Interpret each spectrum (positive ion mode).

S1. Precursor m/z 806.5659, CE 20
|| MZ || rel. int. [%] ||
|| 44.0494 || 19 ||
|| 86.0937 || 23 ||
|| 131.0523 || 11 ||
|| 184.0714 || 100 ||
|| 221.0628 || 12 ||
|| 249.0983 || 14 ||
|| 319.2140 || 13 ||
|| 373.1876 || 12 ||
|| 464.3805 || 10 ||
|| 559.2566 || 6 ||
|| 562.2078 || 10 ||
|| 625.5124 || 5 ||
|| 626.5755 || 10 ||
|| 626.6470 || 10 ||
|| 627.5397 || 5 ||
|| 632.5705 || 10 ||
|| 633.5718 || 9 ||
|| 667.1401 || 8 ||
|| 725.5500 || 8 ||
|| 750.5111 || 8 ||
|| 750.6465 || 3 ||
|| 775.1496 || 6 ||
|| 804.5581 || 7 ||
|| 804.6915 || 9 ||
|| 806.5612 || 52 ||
PC 38:6, C46H80NO8P, [M+H]+; phosphatidylcholine by its class-specific fragments. RT 11.9 min.
Peak formulas, by exact mass: 625.5124: C34H74O7P+; 373.1876: C21H27NO5+•; 319.2140: C19H29NO3+•; 249.0983: C13H15NO4+•; 184.0714: C9H12O4+•; 44.0494: C2H6N+

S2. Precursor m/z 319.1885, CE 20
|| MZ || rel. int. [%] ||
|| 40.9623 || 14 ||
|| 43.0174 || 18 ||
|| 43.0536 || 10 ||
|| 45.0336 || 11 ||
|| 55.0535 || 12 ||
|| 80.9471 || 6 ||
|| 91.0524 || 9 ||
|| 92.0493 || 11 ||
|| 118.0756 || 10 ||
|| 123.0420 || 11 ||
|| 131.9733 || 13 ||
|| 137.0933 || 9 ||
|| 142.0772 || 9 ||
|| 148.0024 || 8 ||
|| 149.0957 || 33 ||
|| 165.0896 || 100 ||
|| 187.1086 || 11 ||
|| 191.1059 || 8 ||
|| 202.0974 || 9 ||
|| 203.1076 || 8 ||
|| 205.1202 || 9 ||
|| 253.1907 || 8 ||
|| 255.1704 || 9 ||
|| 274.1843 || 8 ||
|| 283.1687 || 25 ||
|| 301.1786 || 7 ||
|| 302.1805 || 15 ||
Ion formula C19H27O4+; adduct and structure open. RT 12.1 min.
Peak formulas, by exact mass: 301.1786: C19H25O3+ (H2O lost); 283.1687: C19H23O2+ (2 H2O lost); 191.1059: C12H15O2+; 165.0896: C10H13O2+; 149.0957: C10H13O+; 55.0535: C4H7+; 45.0336: C2H5O+; 43.0536: C3H7+; 43.0174: C2H3O+

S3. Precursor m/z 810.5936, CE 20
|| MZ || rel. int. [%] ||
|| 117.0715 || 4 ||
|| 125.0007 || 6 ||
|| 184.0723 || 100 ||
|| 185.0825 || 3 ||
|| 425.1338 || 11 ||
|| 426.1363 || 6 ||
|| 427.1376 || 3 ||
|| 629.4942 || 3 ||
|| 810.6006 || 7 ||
Ion C46H85NO8P+, likely [M+H]+ of C46H84NO8P; structure open. Likely class: Glycerophospholipids. RT 12.2 min.
Peak formulas, by exact mass: 810.6006: C46H85NO8P+ precursor; 184.0723: C5H15NO4P+

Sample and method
Organism or sample type: Homo sapiens
MS platform: Bruker TIMS tof MS
Sample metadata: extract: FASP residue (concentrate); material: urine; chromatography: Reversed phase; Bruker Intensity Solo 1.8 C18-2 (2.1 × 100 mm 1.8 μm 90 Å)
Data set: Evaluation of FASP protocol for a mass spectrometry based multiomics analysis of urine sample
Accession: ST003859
